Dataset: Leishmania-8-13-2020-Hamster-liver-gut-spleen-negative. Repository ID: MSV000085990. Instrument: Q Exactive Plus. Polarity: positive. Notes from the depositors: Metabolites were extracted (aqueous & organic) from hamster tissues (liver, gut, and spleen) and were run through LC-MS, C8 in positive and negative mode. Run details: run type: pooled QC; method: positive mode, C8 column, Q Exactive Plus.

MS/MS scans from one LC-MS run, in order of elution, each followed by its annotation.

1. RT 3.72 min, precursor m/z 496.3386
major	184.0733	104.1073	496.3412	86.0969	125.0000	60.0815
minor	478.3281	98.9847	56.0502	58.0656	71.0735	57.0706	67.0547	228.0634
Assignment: Fragments are those of a lysophosphatidylcholine. Mass fits LPC 16:0, C24H50NO7P, as [M+H]+.
Peak assignments: 56.0502 = C3H6N+; 57.0706 = C4H9+; 58.0656 = C3H8N+; 60.0815 = C3H10N+; 86.0969 = C5H12N+; 98.9847 = H4O4P+; 104.1073 = C5H14NO+; 125.0000 = C2H6O4P+; 184.0733 = C5H15NO4P+; 496.3412 = precursor

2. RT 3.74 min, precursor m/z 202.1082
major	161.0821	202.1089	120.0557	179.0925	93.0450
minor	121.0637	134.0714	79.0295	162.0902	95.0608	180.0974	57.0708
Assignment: Composition C10H12N5+; not identified further. Confidence 1.00.
Peak assignments: 79.0295 = C4H3N2+; 93.0450 = C5H5N2+; 95.0608 = C5H7N2+; 120.0557 = C6H6N3+ (C4H6N2 lost); 134.0714 = C7H8N3+ (C3H4N2 lost); 161.0821 = C8H9N4+ (C2H3N lost); 202.1089 = precursor

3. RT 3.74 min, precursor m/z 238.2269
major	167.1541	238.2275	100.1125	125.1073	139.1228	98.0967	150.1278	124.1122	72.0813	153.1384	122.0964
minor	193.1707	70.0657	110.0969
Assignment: Composition C14H28N3+; not identified further. Confidence 0.92.
Peak assignments: 70.0657 = C4H8N+; 72.0813 = C4H10N+; 98.0967 = C6H12N+; 100.1125 = C6H14N+; 110.0969 = C7H12N+; 122.0964 = C8H12N+; 124.1122 = C8H14N+; 125.1073 = C7H13N2+; 139.1228 = C8H15N2+ (C6H13N lost); 150.1278 = C10H16N+ (C4H12N2 lost); 153.1384 = C9H17N2+ (C5H11N lost); 167.1541 = C10H19N2+ (C4H9N lost); 193.1707 = C12H21N2+ (C2H7N lost); 238.2275 = precursor

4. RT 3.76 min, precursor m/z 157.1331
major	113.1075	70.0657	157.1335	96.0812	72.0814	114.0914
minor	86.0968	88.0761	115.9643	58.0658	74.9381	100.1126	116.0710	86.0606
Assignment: Composition C8H17N2O+; not identified further. Confidence 0.99.
Peak assignments: 58.0658 = C3H8N+ (C5H9NO lost); 70.0657 = C4H8N+ (C4H9NO lost); 72.0814 = C4H10N+ (C4H7NO lost); 86.0968 = C5H12N+ (C3H5NO lost); 88.0761 = C4H10NO+ (C4H7N lost); 96.0812 = C6H10N+ (C2H7NO lost); 113.1075 = C6H13N2+ (C2H4O lost); 114.0914 = C6H12NO+ (C2H5N lost); 157.1335 = precursor

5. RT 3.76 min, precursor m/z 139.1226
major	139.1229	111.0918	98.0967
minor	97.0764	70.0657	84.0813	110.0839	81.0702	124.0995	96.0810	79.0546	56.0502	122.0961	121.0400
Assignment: Composition C8H15N2+; not identified further. Confidence 0.98.
Peak assignments: 56.0502 = C3H6N+ (C5H9N lost); 70.0657 = C4H8N+ (C4H7N lost); 79.0546 = C6H7+ (C2H8N2 lost); 81.0702 = C6H9+ (C2H6N2 lost); 84.0813 = C5H10N+ (C3H5N lost); 96.0810 = C6H10N+ (C2H5N lost); 97.0764 = C5H9N2+ (C3H6 lost); 98.0967 = C6H12N+ (C2H3N lost); 111.0918 = C6H11N2+ (C2H4 lost); 122.0961 = C8H12N+ (NH3 lost); 139.1229 = precursor

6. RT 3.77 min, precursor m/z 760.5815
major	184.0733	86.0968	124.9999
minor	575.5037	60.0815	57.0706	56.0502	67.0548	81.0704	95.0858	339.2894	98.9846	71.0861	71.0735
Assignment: phosphatidylcholine; PC 34:1; C42H82NO8P; [M+H]+.
Peak assignments: 56.0502 = C3H6N+; 57.0706 = C4H9+; 60.0815 = C3H10N+; 67.0548 = C5H7+; 86.0968 = C5H12N+; 124.9999 = C2H6O4P+; 184.0733 = C5H15NO4P+; 575.5037 = C37H67O4+

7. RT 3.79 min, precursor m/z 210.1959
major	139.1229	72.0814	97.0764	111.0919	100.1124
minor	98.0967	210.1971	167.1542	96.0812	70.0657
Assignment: Composition C12H24N3+; not identified further. Confidence 0.98.
Peak assignments: 72.0814 = C4H10N+; 97.0764 = C5H9N2+; 98.0967 = C6H12N+; 100.1124 = C6H14N+; 111.0919 = C6H11N2+ (C6H13N lost); 139.1229 = C8H15N2+ (C4H9N lost); 167.1542 = C10H19N2+ (C2H5N lost); 210.1971 = precursor

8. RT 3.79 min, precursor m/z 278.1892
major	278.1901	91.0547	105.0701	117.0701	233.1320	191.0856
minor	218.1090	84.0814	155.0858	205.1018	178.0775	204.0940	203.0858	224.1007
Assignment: Composition C20H24N+; not identified further. Class: Dibenzocycloheptenes. Confidence 1.00.
Peak assignments: 84.0814 = C5H10N+; 91.0547 = C7H7+; 105.0701 = C8H9+; 117.0701 = C9H9+; 155.0858 = C12H11+; 178.0775 = C14H10+•; 191.0856 = C15H11+ (C5H13N lost); 204.0940 = C16H12+•; 205.1018 = C16H13+ (C4H11N lost); 218.1090 = C17H14+•; 278.1901 = precursor

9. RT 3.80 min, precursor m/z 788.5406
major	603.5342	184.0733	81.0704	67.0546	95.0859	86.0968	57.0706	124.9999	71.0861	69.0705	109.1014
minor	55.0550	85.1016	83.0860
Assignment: PS 36:2, C42H78NO10P, [M+H]+; phosphatidylserine by its class-specific fragments.
Peak assignments: 55.0550 = C4H7+; 57.0706 = C4H9+; 67.0546 = C5H7+; 69.0705 = C5H9+; 71.0861 = C5H11+; 81.0704 = C6H9+; 83.0860 = C6H11+; 85.1016 = C6H13+; 95.0859 = C7H11+; 109.1014 = C8H13+; 603.5342 = C39H71O4+

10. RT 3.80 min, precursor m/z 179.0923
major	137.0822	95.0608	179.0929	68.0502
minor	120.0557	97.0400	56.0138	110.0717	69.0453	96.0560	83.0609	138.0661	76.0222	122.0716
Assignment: Composition C8H11N4O+; not identified further. Confidence 1.00.
Peak assignments: 56.0138 = C2H2NO+; 68.0502 = C4H6N+; 69.0453 = C3H5N2+; 95.0608 = C5H7N2+ (C3H4N2O lost); 96.0560 = C4H6N3+ (C4H5NO lost); 97.0400 = C4H5N2O+ (C4H6N2 lost); 110.0717 = C5H8N3+ (C3H3NO lost); 120.0557 = C6H6N3+ (C2H5NO lost); 137.0822 = C6H9N4+ (C2H2O lost); 179.0929 = precursor

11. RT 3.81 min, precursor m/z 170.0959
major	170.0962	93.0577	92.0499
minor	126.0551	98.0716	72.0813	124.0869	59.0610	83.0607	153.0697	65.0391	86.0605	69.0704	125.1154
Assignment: Composition C12H12N+; not identified further. Class: Benzene and substituted derivatives. Confidence 1.00.
Peak assignments: 65.0391 = C5H5+; 92.0499 = C6H6N+ (C6H6 lost); 93.0577 = C6H7N+•; 153.0697 = C12H9+ (NH3 lost); 170.0962 = precursor

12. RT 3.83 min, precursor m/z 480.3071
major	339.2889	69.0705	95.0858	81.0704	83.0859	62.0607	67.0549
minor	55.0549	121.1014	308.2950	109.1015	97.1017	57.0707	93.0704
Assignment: [M+H]+ of LPE 18:1, C23H46NO7P (rule-based lipid annotation).
Peak assignments: 55.0549 = C4H7+; 57.0707 = C4H9+; 62.0607 = C2H8NO+; 67.0549 = C5H7+; 69.0705 = C5H9+; 81.0704 = C6H9+; 83.0859 = C6H11+; 93.0704 = C7H9+; 95.0858 = C7H11+; 97.1017 = C7H13+; 109.1015 = C8H13+; 121.1014 = C9H13+; 308.2950 = C20H38NO+; 339.2889 = C21H39O3+

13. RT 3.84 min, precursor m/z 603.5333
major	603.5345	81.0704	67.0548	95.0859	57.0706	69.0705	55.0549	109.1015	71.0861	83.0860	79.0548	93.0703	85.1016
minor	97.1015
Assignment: Composition C39H71O4+; not identified further. Class: Glycerolipids. Confidence 0.93. Possibly an in-source product of 9.
Peak assignments: 55.0549 = C4H7+; 57.0706 = C4H9+; 67.0548 = C5H7+; 69.0705 = C5H9+; 71.0861 = C5H11+; 79.0548 = C6H7+; 81.0704 = C6H9+; 83.0860 = C6H11+; 85.1016 = C6H13+; 93.0703 = C7H9+; 95.0859 = C7H11+; 97.1015 = C7H13+; 109.1015 = C8H13+; 603.5345 = precursor

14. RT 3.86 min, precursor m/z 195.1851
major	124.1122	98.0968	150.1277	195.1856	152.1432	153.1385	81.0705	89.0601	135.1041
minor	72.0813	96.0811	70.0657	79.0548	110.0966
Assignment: Composition C12H23N2+; not identified further. Confidence 0.98.
Peak assignments: 70.0657 = C4H8N+; 72.0813 = C4H10N+; 79.0548 = C6H7+; 81.0705 = C6H9+; 96.0811 = C6H10N+ (C6H13N lost); 98.0968 = C6H12N+ (C6H11N lost); 110.0966 = C7H12N+ (C5H11N lost); 124.1122 = C8H14N+ (C4H9N lost); 135.1041 = C9H13N+•; 150.1277 = C10H16N+ (C2H7N lost); 152.1432 = C10H18N+ (C2H5N lost); 153.1385 = C9H17N2+ (C3H6 lost); 195.1856 = precursor

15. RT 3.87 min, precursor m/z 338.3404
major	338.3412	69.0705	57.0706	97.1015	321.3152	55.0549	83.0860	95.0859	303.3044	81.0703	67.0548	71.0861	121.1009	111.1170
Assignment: Composition C22H44NO+; not identified further. Class: Fatty Acyls. Confidence 1.00.
Peak assignments: 55.0549 = C4H7+; 57.0706 = C4H9+; 67.0548 = C5H7+; 69.0705 = C5H9+; 71.0861 = C5H11+; 81.0703 = C6H9+; 83.0860 = C6H11+; 95.0859 = C7H11+; 97.1015 = C7H13+; 111.1170 = C8H15+; 121.1009 = C9H13+; 303.3044 = C22H39+ (H2O + NH3 lost); 321.3152 = C22H41O+ (NH3 lost); 338.3412 = precursor

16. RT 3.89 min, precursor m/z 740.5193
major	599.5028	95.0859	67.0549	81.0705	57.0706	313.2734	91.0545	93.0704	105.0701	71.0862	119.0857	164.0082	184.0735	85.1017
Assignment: Composition C39H76NNaO8P+; not identified further. This ion alone may not settle the call. Confidence 0.91.
Peak assignments: 57.0706 = C4H9+; 67.0549 = C5H7+; 71.0862 = C5H11+; 81.0705 = C6H9+; 85.1017 = C6H13+; 91.0545 = C7H7+; 93.0704 = C7H9+; 95.0859 = C7H11+; 105.0701 = C8H9+; 119.0857 = C9H11+; 164.0082 = C2H8NNaO4P+; 313.2734 = C19H37O3+; 599.5028 = C37H68NaO4+

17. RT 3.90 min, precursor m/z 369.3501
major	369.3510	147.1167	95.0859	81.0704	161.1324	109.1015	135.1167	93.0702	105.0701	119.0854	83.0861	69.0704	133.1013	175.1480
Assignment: Composition C27H45+; not identified further. Confidence 1.00.
Peak assignments: 69.0704 = C5H9+; 81.0704 = C6H9+; 83.0861 = C6H11+; 93.0702 = C7H9+; 95.0859 = C7H11+; 105.0701 = C8H9+; 109.1015 = C8H13+; 119.0854 = C9H11+; 133.1013 = C10H13+; 135.1167 = C10H15+; 147.1167 = C11H15+; 161.1324 = C12H17+; 175.1480 = C13H19+; 369.3510 = precursor

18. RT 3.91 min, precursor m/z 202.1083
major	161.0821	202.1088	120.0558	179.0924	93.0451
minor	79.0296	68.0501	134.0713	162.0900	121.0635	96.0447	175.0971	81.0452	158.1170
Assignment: Composition C10H12N5+; not identified further. Confidence 1.00.
Peak assignments: 68.0501 = C4H6N+; 79.0296 = C4H3N2+; 93.0451 = C5H5N2+; 120.0558 = C6H6N3+ (C4H6N2 lost); 134.0713 = C7H8N3+ (C3H4N2 lost); 161.0821 = C8H9N4+ (C2H3N lost); 202.1088 = precursor

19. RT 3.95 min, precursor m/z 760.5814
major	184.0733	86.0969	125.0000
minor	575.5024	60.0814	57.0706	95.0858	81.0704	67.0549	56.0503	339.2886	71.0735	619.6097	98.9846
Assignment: [M+H]+ of PC 34:1, C42H82NO8P (rule-based lipid annotation).
Peak assignments: 57.0706 = C4H9+; 60.0814 = C3H10N+; 67.0549 = C5H7+; 81.0704 = C6H9+; 86.0969 = C5H12N+; 95.0858 = C7H11+; 125.0000 = C2H6O4P+; 184.0733 = C5H15NO4P+

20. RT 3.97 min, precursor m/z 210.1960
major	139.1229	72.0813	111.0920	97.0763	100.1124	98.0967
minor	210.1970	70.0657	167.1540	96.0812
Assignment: Composition C12H24N3+; not identified further. Confidence 0.98.
Peak assignments: 70.0657 = C4H8N+; 72.0813 = C4H10N+; 97.0763 = C5H9N2+; 98.0967 = C6H12N+; 100.1124 = C6H14N+; 111.0920 = C6H11N2+ (C6H13N lost); 139.1229 = C8H15N2+ (C4H9N lost); 210.1970 = precursor

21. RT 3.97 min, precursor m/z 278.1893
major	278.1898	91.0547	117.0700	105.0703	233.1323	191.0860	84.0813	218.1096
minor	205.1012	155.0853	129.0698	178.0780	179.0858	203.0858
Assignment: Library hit: Amitriptyline; C20H23N; [M+H]+; CN(C)CCC=C1c2ccccc2CCc2ccccc21.
Peak assignments: 84.0813 = C5H10N+; 91.0547 = C7H7+ benzyl/tropylium; 105.0703 = C8H9+; 117.0700 = C9H9+; 129.0698 = C10H9+; 155.0853 = C12H11+; 178.0780 = C14H10+•; 179.0858 = C14H11+ (C6H13N lost); 191.0860 = C15H11+ (C5H13N lost); 205.1012 = C16H13+ (C4H11N lost); 218.1096 = C17H14+•; 233.1323 = C18H17+ (C2H7N lost); 278.1898 = precursor

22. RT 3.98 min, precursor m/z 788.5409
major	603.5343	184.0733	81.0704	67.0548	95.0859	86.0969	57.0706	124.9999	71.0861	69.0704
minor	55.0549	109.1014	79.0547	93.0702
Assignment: phosphatidylserine; PS 36:2; C42H78NO10P; [M+H]+.
Peak assignments: 55.0549 = C4H7+; 57.0706 = C4H9+; 67.0548 = C5H7+; 69.0704 = C5H9+; 71.0861 = C5H11+; 79.0547 = C6H7+; 81.0704 = C6H9+; 93.0702 = C7H9+; 95.0859 = C7H11+; 109.1014 = C8H13+; 603.5343 = C39H71O4+

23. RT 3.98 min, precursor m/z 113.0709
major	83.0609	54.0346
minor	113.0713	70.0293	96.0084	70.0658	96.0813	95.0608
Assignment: Composition C5H9N2O+; not identified further. Confidence 1.00.
Peak assignments: 54.0346 = C3H4N+ (C2H5NO lost); 70.0293 = C3H4NO+ (C2H5N lost); 83.0609 = C4H7N2+ (CH2O lost); 113.0713 = precursor

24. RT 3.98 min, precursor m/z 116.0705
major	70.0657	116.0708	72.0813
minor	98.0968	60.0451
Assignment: Ion C5H10NO2+, likely [M+H]+ of C5H9NO2; structure open. Confidence 0.95.
Peak assignments: 70.0657 = C4H8N+ (CH2O2 lost); 72.0813 = C4H10N+ (CO2 lost); 116.0708 = precursor
Possible structures for C5H9NO2 [M+H]+ (probability): Proline, O=C(O)C1CCCN1: 0.34; 3-amino-4,4-dimethyloxetan-2-one, CC1(C)OC(=O)C1N: 0.06; Allylglycine, C=CCC(N)C(=O)O: 0.03; other: 0.57

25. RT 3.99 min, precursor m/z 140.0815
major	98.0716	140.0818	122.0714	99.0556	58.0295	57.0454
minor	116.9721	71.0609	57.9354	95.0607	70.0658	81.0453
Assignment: Ion C6H10N3O+, likely [M+H]+ of C6H9N3O; structure open. Confidence 0.84.
Peak assignments: 57.0454 = C2H5N2+ (C4H5NO lost); 58.0295 = C2H4NO+ (C4H6N2 lost); 71.0609 = C3H7N2+ (C3H3NO lost); 98.0716 = C4H8N3+ (C2H2O lost); 99.0556 = C4H7N2O+ (C2H3N lost); 122.0714 = C6H8N3+ (H2O lost); 140.0818 = precursor

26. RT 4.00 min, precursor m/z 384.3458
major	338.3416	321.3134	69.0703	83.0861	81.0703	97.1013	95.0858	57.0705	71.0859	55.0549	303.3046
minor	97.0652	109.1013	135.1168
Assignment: Ion C23H46NO3+, likely [M+H]+ of C23H45NO3; structure open. Confidence 0.96.
Peak assignments: 55.0549 = C4H7+; 57.0705 = C4H9+; 69.0703 = C5H9+; 71.0859 = C5H11+; 81.0703 = C6H9+; 83.0861 = C6H11+; 95.0858 = C7H11+; 97.0652 = C6H9O+; 97.1013 = C7H13+; 109.1013 = C8H13+; 135.1168 = C10H15+; 303.3046 = C22H39+ (CH7NO3 lost); 338.3416 = C22H44NO+ (CH2O2 lost)

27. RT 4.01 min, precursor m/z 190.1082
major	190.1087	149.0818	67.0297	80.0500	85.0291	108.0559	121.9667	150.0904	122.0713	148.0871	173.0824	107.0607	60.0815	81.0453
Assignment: Composition C9H12N5+; not identified further. Confidence 0.95.
Peak assignments: 67.0297 = C3H3N2+; 80.0500 = C5H6N+; 81.0453 = C4H5N2+; 107.0607 = C6H7N2+ (C3H5N3 lost); 108.0559 = C5H6N3+ (C4H6N2 lost); 122.0713 = C6H8N3+ (C3H4N2 lost); 148.0871 = C8H10N3+ (CH2N2 lost); 149.0818 = C7H9N4+ (C2H3N lost); 150.0904 = C7H10N4+•; 173.0824 = C9H9N4+ (NH3 lost); 190.1087 = precursor

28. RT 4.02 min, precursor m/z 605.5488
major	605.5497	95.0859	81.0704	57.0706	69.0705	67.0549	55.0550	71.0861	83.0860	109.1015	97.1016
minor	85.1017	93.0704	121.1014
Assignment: Ion C39H73O4+, likely [M+H-H2O]+ of C39H74O5; structure open. Confidence 0.95.
Peak assignments: 55.0550 = C4H7+; 57.0706 = C4H9+; 67.0549 = C5H7+; 69.0705 = C5H9+; 71.0861 = C5H11+; 81.0704 = C6H9+; 83.0860 = C6H11+; 85.1017 = C6H13+; 93.0704 = C7H9+; 95.0859 = C7H11+; 97.1016 = C7H13+; 109.1015 = C8H13+; 121.1014 = C9H13+; 605.5497 = precursor

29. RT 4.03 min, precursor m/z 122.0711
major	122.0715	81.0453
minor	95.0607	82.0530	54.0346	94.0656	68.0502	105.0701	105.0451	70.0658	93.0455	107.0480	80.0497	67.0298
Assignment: Composition C6H8N3+; not identified further. Confidence 1.00.
Peak assignments: 54.0346 = C3H4N+ (C3H4N2 lost); 68.0502 = C4H6N+ (C2H2N2 lost); 81.0453 = C4H5N2+ (C2H3N lost); 95.0607 = C5H7N2+ (HCN lost); 105.0451 = C6H5N2+ (NH3 lost); 122.0715 = precursor

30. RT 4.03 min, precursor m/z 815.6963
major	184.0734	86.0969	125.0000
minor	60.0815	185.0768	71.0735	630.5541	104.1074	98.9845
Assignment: Lipid: SM 42:1;O2 (C47H95N2O6P, [M+H]+).
Peak assignments: 60.0815 = C3H10N+; 86.0969 = C5H12N+; 125.0000 = C2H6O4P+; 184.0734 = C5H15NO4P+
